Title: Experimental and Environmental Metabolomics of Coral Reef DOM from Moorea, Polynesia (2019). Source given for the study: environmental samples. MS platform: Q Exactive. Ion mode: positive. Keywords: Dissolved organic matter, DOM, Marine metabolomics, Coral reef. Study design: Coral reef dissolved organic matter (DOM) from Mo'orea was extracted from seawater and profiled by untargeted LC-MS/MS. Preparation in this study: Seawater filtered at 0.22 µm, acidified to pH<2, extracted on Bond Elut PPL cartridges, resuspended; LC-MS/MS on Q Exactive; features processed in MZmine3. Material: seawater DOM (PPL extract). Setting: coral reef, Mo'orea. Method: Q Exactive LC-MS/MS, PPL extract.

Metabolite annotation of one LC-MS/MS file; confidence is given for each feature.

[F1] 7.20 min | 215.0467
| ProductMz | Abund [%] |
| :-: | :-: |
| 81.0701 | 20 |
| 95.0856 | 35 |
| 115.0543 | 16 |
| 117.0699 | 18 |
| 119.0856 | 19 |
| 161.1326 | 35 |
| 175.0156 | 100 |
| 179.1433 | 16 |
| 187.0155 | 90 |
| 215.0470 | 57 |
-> Ion C9H12O4P+, likely [M+H]+ of C9H11O4P; structure open.
Assigned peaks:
- 81.0701 C6H9+
- 95.0856 C7H11+
- 115.0543 C9H7+
- 117.0699 C9H9+
- 119.0856 C9H11+
- 175.0156 C6H8O4P+
- 187.0155 C7H8O4P+
- 215.0470 C9H12O4P+ precursor

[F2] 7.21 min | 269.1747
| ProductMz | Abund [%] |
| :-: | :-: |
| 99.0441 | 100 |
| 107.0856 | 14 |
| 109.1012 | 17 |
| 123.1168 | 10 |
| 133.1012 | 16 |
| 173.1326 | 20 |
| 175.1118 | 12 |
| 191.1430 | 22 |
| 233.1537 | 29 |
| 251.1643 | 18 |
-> Composition C15H25O4+; not identified further.
Assigned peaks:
- 99.0441 C5H7O2+
- 107.0856 C8H11+
- 109.1012 C8H13+
- 123.1168 C9H15+
- 133.1012 C10H13+
- 173.1326 C13H17+
- 175.1118 C12H15O+
- 191.1430 C13H19O+
- 233.1537 C15H21O2+
- 251.1643 C15H23O3+

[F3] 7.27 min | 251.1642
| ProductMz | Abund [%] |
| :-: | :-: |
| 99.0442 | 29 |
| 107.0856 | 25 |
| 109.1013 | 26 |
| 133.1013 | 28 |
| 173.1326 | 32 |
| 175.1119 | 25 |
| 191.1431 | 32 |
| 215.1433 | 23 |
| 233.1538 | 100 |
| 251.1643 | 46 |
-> Composition C15H23O3+; not identified further.
Assigned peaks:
- 99.0442 C5H7O2+
- 107.0856 C8H11+
- 109.1013 C8H13+
- 133.1013 C10H13+
- 173.1326 C13H17+
- 175.1119 C12H15O+
- 191.1431 C13H19O+
- 215.1433 C15H19O+
- 233.1538 C15H21O2+
- 251.1643 C15H23O3+ precursor

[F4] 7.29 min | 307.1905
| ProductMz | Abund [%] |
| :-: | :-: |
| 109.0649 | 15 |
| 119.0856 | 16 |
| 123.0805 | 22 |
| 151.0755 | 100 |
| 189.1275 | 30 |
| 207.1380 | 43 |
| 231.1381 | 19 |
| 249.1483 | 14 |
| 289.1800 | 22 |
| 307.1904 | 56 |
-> Composition C18H27O4+; not identified further.
Assigned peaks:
- 109.0649 C7H9O+
- 119.0856 C9H11+
- 123.0805 C8H11O+
- 151.0755 C9H11O2+
- 189.1275 C13H17O+
- 207.1380 C13H19O2+
- 231.1381 C15H19O2+
- 249.1483 C15H21O3+
- 289.1800 C18H25O3+
- 307.1904 C18H27O4+ precursor

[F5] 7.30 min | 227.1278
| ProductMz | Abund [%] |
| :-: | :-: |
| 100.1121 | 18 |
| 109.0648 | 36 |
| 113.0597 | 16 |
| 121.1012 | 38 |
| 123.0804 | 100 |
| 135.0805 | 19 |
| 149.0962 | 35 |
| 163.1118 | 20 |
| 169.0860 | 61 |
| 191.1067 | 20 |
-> Composition C12H19O4+; not identified further.
Assigned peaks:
- 109.0648 C7H9O+
- 113.0597 C6H9O2+
- 121.1012 C9H13+
- 123.0804 C8H11O+
- 135.0805 C9H11O+
- 149.0962 C10H13O+
- 163.1118 C11H15O+
- 169.0860 C9H13O3+
- 191.1067 C12H15O2+

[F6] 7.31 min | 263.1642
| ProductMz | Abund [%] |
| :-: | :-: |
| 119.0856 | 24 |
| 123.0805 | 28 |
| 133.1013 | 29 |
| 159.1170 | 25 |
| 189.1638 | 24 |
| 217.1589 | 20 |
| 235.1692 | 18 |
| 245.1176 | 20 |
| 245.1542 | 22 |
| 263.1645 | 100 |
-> Composition C16H23O3+; not identified further.
Assigned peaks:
- 119.0856 C9H11+
- 123.0805 C8H11O+
- 133.1013 C10H13+
- 159.1170 C12H15+
- 189.1638 C14H21+
- 217.1589 C15H21O+
- 235.1692 C15H23O2+
- 245.1542 C16H21O2+
- 263.1645 C16H23O3+ precursor

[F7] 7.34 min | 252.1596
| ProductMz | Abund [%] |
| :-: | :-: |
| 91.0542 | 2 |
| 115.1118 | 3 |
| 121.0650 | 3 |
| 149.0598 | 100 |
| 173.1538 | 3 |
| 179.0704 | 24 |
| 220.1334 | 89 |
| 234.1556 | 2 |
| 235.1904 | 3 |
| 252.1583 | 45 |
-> Composition C14H22NO3+; not identified further.
Assigned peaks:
- 149.0598 C9H9O2+
- 179.0704 C10H11O3+
- 220.1334 C13H18NO2+
- 252.1583 C14H22NO3+ precursor

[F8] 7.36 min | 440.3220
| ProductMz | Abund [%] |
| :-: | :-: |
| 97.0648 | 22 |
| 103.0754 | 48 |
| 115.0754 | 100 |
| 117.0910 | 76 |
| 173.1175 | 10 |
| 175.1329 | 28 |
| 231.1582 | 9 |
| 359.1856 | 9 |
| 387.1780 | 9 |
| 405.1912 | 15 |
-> Ion C21H46NO8+, likely [M+NH4]+ of C21H42O8; structure open.
Assigned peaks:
- 97.0648 C6H9O+
- 103.0754 C5H11O2+
- 115.0754 C6H11O2+
- 117.0910 C6H13O2+
- 173.1175 C9H17O3+
- 175.1329 C9H19O3+
- 231.1582 C12H23O4+

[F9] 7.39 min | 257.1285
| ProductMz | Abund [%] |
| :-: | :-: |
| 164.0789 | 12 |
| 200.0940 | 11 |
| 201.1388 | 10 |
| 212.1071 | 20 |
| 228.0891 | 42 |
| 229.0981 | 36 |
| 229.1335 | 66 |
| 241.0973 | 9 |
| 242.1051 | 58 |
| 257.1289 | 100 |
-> Composition C15H17N2O2+; not identified further.
Assigned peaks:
- 200.0940 C12H12N2O+•
- 201.1388 C13H17N2+
- 212.1071 C14H14NO+
- 228.0891 C13H12N2O2+•
- 229.0981 C13H13N2O2+
- 229.1335 C14H17N2O+
- 241.0973 C14H13N2O2+
- 242.1051 C14H14N2O2+•
- 257.1289 C15H17N2O2+ precursor

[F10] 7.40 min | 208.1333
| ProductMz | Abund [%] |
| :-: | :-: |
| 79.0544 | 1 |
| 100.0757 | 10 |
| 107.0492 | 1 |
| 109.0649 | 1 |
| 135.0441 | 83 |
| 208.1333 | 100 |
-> Composition C12H18NO2+; not identified further.
Assigned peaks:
- 100.0757 C5H10NO+
- 135.0441 C8H7O2+
- 208.1333 C12H18NO2+ precursor

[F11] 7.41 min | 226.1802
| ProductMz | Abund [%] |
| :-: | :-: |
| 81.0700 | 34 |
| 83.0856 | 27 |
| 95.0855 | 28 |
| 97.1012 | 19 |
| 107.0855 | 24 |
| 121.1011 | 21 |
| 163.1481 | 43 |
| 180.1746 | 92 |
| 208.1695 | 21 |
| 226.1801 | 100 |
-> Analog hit: Brassylic acid | O=C(O)CCCCCCCCCCCC(=O)O | [M+H-H2O]+ | delta -0.9840 | +HN -O. Ion formula C13H24NO2+. Likely change: O replaced by NH (such as acid to amide). The formula is firmer than the structure.
Assigned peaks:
- 81.0700 C6H9+
- 83.0856 C6H11+
- 95.0855 C7H11+
- 97.1012 C7H13+
- 107.0855 C8H11+
- 121.1011 C9H13+
- 163.1481 C12H19+
- 180.1746 C12H22N+
- 208.1695 C13H22NO+
- 226.1801 C13H24NO2+ precursor

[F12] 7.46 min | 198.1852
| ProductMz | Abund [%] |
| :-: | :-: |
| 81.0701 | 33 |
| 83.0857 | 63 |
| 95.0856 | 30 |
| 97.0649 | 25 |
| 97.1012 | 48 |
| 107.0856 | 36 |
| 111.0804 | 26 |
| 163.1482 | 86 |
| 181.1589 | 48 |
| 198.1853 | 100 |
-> Level 3: related to the [M+H-H2O]+ ion of 3-hydroxylauric acid, CCCCCCCCCC(O)CC(=O)O, with +HN -O (-0.9840 Da). That gives C12H24NO+. Probably O replaced by NH (such as acid to amide); the site is not known. The formula is firmer than the structure.
Assigned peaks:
- 81.0701 C6H9+
- 83.0857 C6H11+
- 95.0856 C7H11+
- 97.0649 C6H9O+
- 97.1012 C7H13+
- 107.0856 C8H11+
- 111.0804 C7H11O+
- 163.1482 C12H19+
- 181.1589 C12H21O+
- 198.1853 C12H24NO+ precursor

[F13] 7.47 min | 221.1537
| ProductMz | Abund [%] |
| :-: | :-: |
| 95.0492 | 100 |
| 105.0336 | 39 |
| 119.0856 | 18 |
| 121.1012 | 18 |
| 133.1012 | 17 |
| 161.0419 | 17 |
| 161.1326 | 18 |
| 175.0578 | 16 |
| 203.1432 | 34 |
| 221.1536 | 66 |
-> Ion C14H21O2+, likely [M+H]+ of C14H20O2; structure open.
Assigned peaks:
- 95.0492 C6H7O+
- 105.0336 C7H5O+
- 119.0856 C9H11+
- 121.1012 C9H13+
- 133.1012 C10H13+
- 161.1326 C12H17+
- 203.1432 C14H19O+
- 221.1536 C14H21O2+ precursor

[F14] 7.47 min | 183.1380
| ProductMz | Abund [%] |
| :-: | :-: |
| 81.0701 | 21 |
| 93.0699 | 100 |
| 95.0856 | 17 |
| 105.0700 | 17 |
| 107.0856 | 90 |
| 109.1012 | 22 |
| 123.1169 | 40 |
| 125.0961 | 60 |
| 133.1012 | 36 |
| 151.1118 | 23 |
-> Composition C11H19O2+; not identified further.
Assigned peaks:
- 81.0701 C6H9+
- 93.0699 C7H9+
- 95.0856 C7H11+
- 105.0700 C8H9+
- 107.0856 C8H11+
- 109.1012 C8H13+
- 123.1169 C9H15+
- 125.0961 C8H13O+
- 133.1012 C10H13+
- 151.1118 C10H15O+

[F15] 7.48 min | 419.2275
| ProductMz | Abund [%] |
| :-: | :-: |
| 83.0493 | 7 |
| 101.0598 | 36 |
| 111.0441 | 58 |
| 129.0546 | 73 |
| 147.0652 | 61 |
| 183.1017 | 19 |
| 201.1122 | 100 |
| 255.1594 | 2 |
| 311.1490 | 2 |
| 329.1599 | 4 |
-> Tentative: (AA-BD)2 linear (C20H34O9, [M+H]+), O=C(O)CCCCC(=O)OCCCCOC(=O)CCCCC(=O)OCCCCO, or a close isomer.
Assigned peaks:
- 83.0493 C5H7O+
- 101.0598 C5H9O2+
- 111.0441 C6H7O2+
- 129.0546 C6H9O3+
- 147.0652 C6H11O4+
- 183.1017 C10H15O3+
- 201.1122 C10H17O4+
- 255.1594 C14H23O4+
- 329.1599 C16H25O7+

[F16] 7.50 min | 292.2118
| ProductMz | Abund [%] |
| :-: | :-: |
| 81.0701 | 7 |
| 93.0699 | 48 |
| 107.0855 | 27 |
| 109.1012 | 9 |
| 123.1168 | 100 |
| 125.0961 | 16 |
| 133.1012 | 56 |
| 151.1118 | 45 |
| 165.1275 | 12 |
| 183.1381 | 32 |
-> Composition C14H30NO5+; not identified further.
Assigned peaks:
- 81.0701 C6H9+
- 93.0699 C7H9+
- 107.0855 C8H11+
- 109.1012 C8H13+
- 123.1168 C9H15+
- 125.0961 C8H13O+
- 133.1012 C10H13+
- 151.1118 C10H15O+
- 165.1275 C11H17O+
- 183.1381 C11H19O2+

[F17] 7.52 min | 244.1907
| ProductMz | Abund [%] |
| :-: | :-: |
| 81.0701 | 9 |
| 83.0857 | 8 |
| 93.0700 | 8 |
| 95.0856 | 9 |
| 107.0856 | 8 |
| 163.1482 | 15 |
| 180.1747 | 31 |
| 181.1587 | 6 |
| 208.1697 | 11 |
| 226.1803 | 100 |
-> Ion C13H26NO3+, likely [M+H]+ of C13H25NO3; structure open.
Candidates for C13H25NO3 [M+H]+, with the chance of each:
- 13-amino-13-oxotridecanoic acid, NC(=O)CCCCCCCCCCCC(=O)O (in silico), p=0.21
- other, p=0.79
Assigned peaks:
- 81.0701 C6H9+
- 83.0857 C6H11+
- 93.0700 C7H9+
- 95.0856 C7H11+
- 107.0856 C8H11+
- 163.1482 C12H19+
- 180.1747 C12H22N+
- 181.1587 C12H21O+
- 208.1697 C13H22NO+
- 226.1803 C13H24NO2+

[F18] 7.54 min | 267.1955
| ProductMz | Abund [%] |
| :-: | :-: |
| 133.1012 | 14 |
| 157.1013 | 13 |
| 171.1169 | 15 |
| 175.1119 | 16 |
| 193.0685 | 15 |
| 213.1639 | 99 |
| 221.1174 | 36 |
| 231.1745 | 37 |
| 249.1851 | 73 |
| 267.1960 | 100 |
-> Ion C16H27O3+, likely [M+H]+ of C16H26O3; structure open.
Assigned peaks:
- 133.1012 C10H13+
- 171.1169 C13H15+
- 213.1639 C16H21+
- 231.1745 C16H23O+
- 249.1851 C16H25O2+
- 267.1960 C16H27O3+ precursor

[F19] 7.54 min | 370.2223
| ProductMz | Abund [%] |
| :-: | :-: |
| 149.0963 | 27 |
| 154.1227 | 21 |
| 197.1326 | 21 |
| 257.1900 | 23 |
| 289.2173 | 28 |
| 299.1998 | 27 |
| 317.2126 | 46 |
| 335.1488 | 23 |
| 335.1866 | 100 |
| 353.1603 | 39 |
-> Composition C19H32NO6+; not identified further.
Assigned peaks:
- 149.0963 C10H13O+
- 154.1227 C9H16NO+
- 197.1326 C15H17+
- 257.1900 C18H25O+
- 335.1866 C19H27O5+

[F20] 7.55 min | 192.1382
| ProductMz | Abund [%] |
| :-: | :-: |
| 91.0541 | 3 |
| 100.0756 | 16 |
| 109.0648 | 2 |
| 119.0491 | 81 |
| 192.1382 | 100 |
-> [M+H]+ of C12H17NO: DEET, CCN(CC)C(=O)c1cccc(C)c1.
Candidates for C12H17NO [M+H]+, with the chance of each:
- DEET, CCN(CC)C(=O)c1cccc(C)c1, p=0.94
- other, p=0.06
Assigned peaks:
- 100.0756 C5H10NO+ from *C(=O)N(CC)CC
- 119.0491 C8H7O+ from *C(=O)c1cccc(C)c1
- 192.1382 C12H18NO+ precursor

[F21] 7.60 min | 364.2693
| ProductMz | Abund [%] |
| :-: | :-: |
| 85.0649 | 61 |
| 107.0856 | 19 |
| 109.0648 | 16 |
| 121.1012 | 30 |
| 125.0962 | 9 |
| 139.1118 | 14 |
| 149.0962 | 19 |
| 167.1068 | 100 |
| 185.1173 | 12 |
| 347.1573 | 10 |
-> Ion C18H38NO6+, likely [M+NH4]+ of C18H34O6; structure open.
Assigned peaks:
- 85.0649 C5H9O+
- 107.0856 C8H11+
- 109.0648 C7H9O+
- 121.1012 C9H13+
- 125.0962 C8H13O+
- 139.1118 C9H15O+
- 149.0962 C10H13O+
- 167.1068 C10H15O2+
- 185.1173 C10H17O3+

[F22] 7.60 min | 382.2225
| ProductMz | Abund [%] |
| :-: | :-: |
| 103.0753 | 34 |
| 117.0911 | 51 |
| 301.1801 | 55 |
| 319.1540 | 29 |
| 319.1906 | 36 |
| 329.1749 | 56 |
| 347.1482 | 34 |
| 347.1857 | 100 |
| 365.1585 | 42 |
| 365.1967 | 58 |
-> Ion C20H32NO6+, likely [M+NH4]+ of C20H28O6; structure open.
Assigned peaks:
- 103.0753 C5H11O2+
- 117.0911 C6H13O2+
- 301.1801 C19H25O3+
- 319.1540 C18H23O5+
- 319.1906 C19H27O4+
- 329.1749 C20H25O4+
- 347.1857 C20H27O5+
- 365.1967 C20H29O6+

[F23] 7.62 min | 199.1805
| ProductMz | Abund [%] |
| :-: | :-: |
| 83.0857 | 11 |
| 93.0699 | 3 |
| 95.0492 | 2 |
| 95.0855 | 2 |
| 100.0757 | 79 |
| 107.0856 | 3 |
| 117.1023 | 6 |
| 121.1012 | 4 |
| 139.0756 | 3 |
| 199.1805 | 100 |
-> Ion C11H23N2O+, likely [M+H]+ of C11H22N2O; structure open.
Assigned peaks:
- 83.0857 C6H11+
- 100.0757 C5H10NO+
- 107.0856 C8H11+
- 117.1023 C5H13N2O+
- 121.1012 C9H13+
- 199.1805 C11H23N2O+ precursor

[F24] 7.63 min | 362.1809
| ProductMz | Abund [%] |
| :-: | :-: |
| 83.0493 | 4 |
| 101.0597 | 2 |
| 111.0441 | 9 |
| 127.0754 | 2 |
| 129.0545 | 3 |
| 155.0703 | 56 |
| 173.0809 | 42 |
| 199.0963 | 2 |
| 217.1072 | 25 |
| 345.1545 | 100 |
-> Ion C16H28NO8+, likely [M+NH4]+ of C16H24O8; structure open.
Candidates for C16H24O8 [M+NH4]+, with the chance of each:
- 1,4,11,14-tetraoxacycloicosane-5,10,15,20-tetrone, O=C1CCCCC(=O)OCCOC(=O)CCCCC(=O)OCCO1, p=0.44
- 1,6,11,16-tetraoxacycloicosane-2,5,12,15-tetrone, O=C1CCC(=O)OCCCCOC(=O)CCC(=O)OCCCCO1, p=0.03
- other, p=0.53
Assigned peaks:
- 111.0441 C6H7O2+
- 155.0703 C8H11O3+
- 173.0809 C8H13O4+
- 217.1072 C10H17O5+
- 345.1545 C16H25O8+

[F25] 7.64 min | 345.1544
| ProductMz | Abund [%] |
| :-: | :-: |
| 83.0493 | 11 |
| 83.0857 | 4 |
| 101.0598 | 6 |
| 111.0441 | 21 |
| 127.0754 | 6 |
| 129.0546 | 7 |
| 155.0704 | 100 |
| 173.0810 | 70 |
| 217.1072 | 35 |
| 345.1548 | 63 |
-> Composition C16H25O8+; not identified further.
Assigned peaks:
- 83.0493 C5H7O+
- 83.0857 C6H11+
- 101.0598 C5H9O2+
- 111.0441 C6H7O2+
- 127.0754 C7H11O2+
- 129.0546 C6H9O3+
- 155.0704 C8H11O3+
- 173.0810 C8H13O4+
- 217.1072 C10H17O5+
- 345.1548 C16H25O8+ precursor

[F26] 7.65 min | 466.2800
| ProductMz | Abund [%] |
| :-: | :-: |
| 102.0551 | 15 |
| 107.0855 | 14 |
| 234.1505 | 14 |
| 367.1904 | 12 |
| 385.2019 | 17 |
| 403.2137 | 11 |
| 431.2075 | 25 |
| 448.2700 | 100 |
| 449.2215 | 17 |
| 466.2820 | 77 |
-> Best ion formula, uncertain: C25H40NO7+.
Assigned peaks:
- 102.0551 C4H8NO2+
- 107.0855 C8H11+
- 367.1904 C23H27O4+
- 385.2019 C23H29O5+
- 448.2700 C25H38NO6+
- 466.2820 C25H40NO7+ precursor

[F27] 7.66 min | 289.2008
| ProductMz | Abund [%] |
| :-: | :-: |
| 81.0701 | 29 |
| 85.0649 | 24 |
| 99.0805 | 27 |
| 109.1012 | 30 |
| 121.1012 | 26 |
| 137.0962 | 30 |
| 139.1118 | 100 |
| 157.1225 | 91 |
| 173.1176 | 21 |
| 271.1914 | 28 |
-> Composition C15H29O5+; not identified further.
Assigned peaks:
- 81.0701 C6H9+
- 85.0649 C5H9O+
- 99.0805 C6H11O+
- 109.1012 C8H13+
- 121.1012 C9H13+
- 137.0962 C9H13O+
- 139.1118 C9H15O+
- 157.1225 C9H17O2+
- 173.1176 C9H17O3+
- 271.1914 C15H27O4+

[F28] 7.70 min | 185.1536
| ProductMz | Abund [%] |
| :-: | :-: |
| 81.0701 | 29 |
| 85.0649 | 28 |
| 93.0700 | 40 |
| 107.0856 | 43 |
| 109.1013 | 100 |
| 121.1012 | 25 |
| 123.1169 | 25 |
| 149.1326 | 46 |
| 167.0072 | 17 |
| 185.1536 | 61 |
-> Ion C11H21O2+, likely [M+H]+ of C11H20O2; structure open.
Assigned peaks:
- 81.0701 C6H9+
- 85.0649 C5H9O+
- 93.0700 C7H9+
- 107.0856 C8H11+
- 109.1013 C8H13+
- 121.1012 C9H13+
- 123.1169 C9H15+
- 149.1326 C11H17+
- 185.1536 C11H21O2+ precursor

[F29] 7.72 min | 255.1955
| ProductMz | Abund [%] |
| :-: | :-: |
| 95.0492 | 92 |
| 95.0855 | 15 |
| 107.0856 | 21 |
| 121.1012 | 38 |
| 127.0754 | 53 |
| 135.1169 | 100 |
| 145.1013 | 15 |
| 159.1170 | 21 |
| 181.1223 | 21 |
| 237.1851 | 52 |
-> Ion C15H27O3+, likely [M+H]+ of C15H26O3; structure open.
Assigned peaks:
- 95.0492 C6H7O+
- 95.0855 C7H11+
- 107.0856 C8H11+
- 121.1012 C9H13+
- 127.0754 C7H11O2+
- 135.1169 C10H15+
- 159.1170 C12H15+
- 181.1223 C11H17O2+
- 237.1851 C15H25O2+

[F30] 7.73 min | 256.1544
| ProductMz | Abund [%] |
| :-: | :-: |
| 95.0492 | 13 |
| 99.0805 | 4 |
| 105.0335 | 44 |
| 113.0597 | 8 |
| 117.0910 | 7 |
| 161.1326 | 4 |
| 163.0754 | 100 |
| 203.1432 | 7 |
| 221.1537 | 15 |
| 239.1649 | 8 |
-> Ion C13H22NO4+, likely [M+NH4]+ of C13H18O4; structure open.
Candidates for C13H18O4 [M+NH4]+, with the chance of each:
- 1-(2-hydroxypropoxy)propan-2-yl benzoate, CC(O)COCC(C)OC(=O)c1ccccc1, p=0.08
- 2-(2-hydroxypropoxy)propyl benzoate, CC(O)COC(C)COC(=O)c1ccccc1, p=0.05
- 3-(3-hydroxypropoxy)propyl benzoate, O=C(OCCCOCCCO)c1ccccc1, p=0.04
- other, p=0.83
Assigned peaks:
- 95.0492 C6H7O+
- 99.0805 C6H11O+
- 105.0335 C7H5O+
- 113.0597 C6H9O2+
- 117.0910 C6H13O2+
- 163.0754 C10H11O2+
